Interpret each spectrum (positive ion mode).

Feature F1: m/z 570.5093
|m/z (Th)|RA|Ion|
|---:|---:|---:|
|81.0701|11|C6H9+|
|83.0857|10|C6H11+|
|85.1013|11|C6H13+|
|95.0856|14|C7H11+|
|97.1013|16|C7H13+|
|109.1012|10|C8H13+|
|113.0961|16|C7H13O+|
|217.1953|13|C16H25+|
|271.2266|100|C16H31O3+|
|299.2577|40|C18H35O3+|
Identity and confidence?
Ion C34H68NO5+, likely [M+NH4]+ of C34H64O5; structure open. Class: Glycerolipids. Retention 467 s.

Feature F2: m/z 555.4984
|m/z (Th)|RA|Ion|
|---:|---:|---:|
|81.0701|35|C6H9+|
|95.0857|41|C7H11+|
|97.1013|36|C7H13+|
|121.1013|45|C9H13+|
|135.1170|52|C10H15+|
|219.2110|71|C16H27+|
|237.2216|100|C16H29O+|
|247.2427|36|C18H31+|
|255.2321|66|C16H31O2+|
|265.2526|66|C18H33O+|
What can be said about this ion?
Ion C34H67O5+, likely [M+H]+ of C34H66O5; structure open. Class: Fatty Acyls. Retention 468 s.

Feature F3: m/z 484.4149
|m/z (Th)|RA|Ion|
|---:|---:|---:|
|81.0701|43|C6H9+|
|93.0700|46|C7H9+|
|95.0856|29|C7H11+|
|107.0856|36|C8H11+|
|109.1013|29|C8H13+|
|121.1012|19|C9H13+|
|135.1168|35|C10H15+|
|152.1434|21|C10H18N+|
|408.3633|20|C29H46N+|
|466.4046|100|C32H52NO+|
What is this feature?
Composition C32H54NO2+; not identified further. Retention 469 s.

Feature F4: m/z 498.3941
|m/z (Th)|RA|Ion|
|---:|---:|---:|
|81.0701|48|C6H9+|
|93.0700|47|C7H9+|
|95.0856|25|C7H11+|
|105.0700|18|C8H9+|
|107.0856|43|C8H11+|
|109.1013|24|C8H13+|
|135.1169|24|C10H15+|
|147.1168|22|C11H15+|
|480.3838|100|C32H50NO2+|
|498.3944|37|precursor|
What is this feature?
Composition C32H52NO3+; not identified further. Retention 469 s.

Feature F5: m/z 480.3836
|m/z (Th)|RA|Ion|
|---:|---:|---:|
|81.0701|43|C6H9+|
|93.0700|53|C7H9+|
|95.0857|22|C7H11+|
|105.0699|24|C8H9+|
|107.0855|46|C8H11+|
|109.1013|23|C8H13+|
|133.1011|25|C10H13+|
|135.1167|23|C10H15+|
|138.0913|28|C8H12NO+|
|480.3847|100|precursor|
What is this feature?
Composition C32H50NO2+; not identified further. May be an in-source fragment of F4. Retention 469 s.

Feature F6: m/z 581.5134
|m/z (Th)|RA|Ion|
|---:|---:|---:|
|81.0701|49|C6H9+|
|83.0857|83|C6H11+|
|95.0856|61|C7H11+|
|97.1013|96|C7H13+|
|109.1013|46|C8H13+|
|111.1169|60|C8H15+|
|149.1328|34|C11H17+|
|161.1327|34|C12H17+|
|245.2266|78|C18H29+|
|263.2369|100|C18H31O+|
Annotation?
Ion formula probably C36H69O5+. Retention 472 s.

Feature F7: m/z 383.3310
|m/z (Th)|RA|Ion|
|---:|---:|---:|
|81.0700|11|C6H9+|
|95.0856|11|C7H11+|
|109.1011|5|C8H13+|
|135.1168|9|C10H15+|
|149.1326|5|C11H17+|
|161.0963|7|C11H13O+|
|163.1484|7|C12H19+|
|175.1118|7|C12H15O+|
|247.2422|17|C18H31+|
|383.3311|100|precursor|
What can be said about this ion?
Cholest-4,6-Dien-3-One, C27H42O, [M+H]+, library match (level 2). SMILES CC(C)CCCC(C)C1CCC2C3C=CC4=CC(=O)CCC4(C)C3CCC12C Could also be CC(C)CCCC(C)C1CCC2C3=CC=C4CC(=O)CCC4(C)C3CCC21C. (Lipids and lipid-like molecules > Steroids and steroid derivatives). Retention 472 s.

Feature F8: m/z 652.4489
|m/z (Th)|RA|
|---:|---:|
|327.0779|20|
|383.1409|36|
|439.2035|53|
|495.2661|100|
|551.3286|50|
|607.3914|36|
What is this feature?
No annotation. Retention 483 s.

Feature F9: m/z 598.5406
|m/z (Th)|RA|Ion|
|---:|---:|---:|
|81.0700|11|C6H9+|
|83.0857|11|C6H11+|
|97.1012|13|C7H13+|
|111.1168|9|C8H15+|
|123.1168|8|C9H15+|
|141.1273|15|C9H17O+|
|245.2263|14|C18H29+|
|263.2368|18|C18H31O+|
|281.2472|10|C18H33O2+|
|299.2577|100|C18H35O3+|
What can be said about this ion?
Ion C36H72NO5+, likely [M+NH4]+ of C36H68O5; structure open. Retention 484 s.

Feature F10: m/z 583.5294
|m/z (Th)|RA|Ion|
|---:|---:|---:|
|81.0700|29|C6H9+|
|83.0857|30|C6H11+|
|95.0856|35|C7H11+|
|97.1012|29|C7H13+|
|121.1011|29|C9H13+|
|135.1168|33|C10H15+|
|149.1326|30|C11H17+|
|247.2420|60|C18H31+|
|265.2525|100|C18H33O+|
|283.2628|44|C18H35O2+|
Annotation?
Ion C36H71O5+, likely [M+H]+ of C36H70O5; structure open. Class: Fatty Acyls. Retention 487 s.
Structure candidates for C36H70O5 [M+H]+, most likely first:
12-(12-hydroxyoctadecanoyloxy)octadecanoic acid, CCCCCCC(O)CCCCCCCCCCC(=O)OC(CCCCCC)CCCCCCCCCCC(=O)O (0.17)
12-(7-hydroxyoctadecanoyloxy)octadecanoic acid, CCCCCCCCCCCC(O)CCCCCC(=O)OC(CCCCCC)CCCCCCCCCCC(=O)O (0.05)
8-hydroxyoctadecanoyl 8-hydroxyoctadecanoate, CCCCCCCCCCC(O)CCCCCCC(=O)OC(=O)CCCCCCC(O)CCCCCCCCCC (0.03)
not listed (0.75)

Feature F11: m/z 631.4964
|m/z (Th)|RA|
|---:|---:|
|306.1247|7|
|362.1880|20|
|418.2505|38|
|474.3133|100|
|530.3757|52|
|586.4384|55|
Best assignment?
Unassigned. Retention 491 s.

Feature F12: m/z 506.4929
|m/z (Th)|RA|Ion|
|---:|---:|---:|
|82.0652|4|C5H8N+|
|238.2529|10|C16H32N+|
|250.2529|100|C17H32N+|
|264.2684|10|C18H34N+|
|268.2632|11|C17H34NO+|
|506.4933|5|precursor|
Identity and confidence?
Ion C33H64NO2+, likely [M+H-H2O]+ of C33H65NO3; structure open. Class: Sphingolipids. Retention 494 s.

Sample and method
Sample origin: Homo sapiens
Mass spectrometer: Q Exactive
Study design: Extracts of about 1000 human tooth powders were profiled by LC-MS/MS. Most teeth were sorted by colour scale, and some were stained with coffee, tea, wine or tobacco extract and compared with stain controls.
Clinical group: no disease reported
Material: tooth powder
Method: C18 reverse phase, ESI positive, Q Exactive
Extract: methanol-water (1:1)
Project: phase2 1000 teeth
Tags: Teeth, Stains
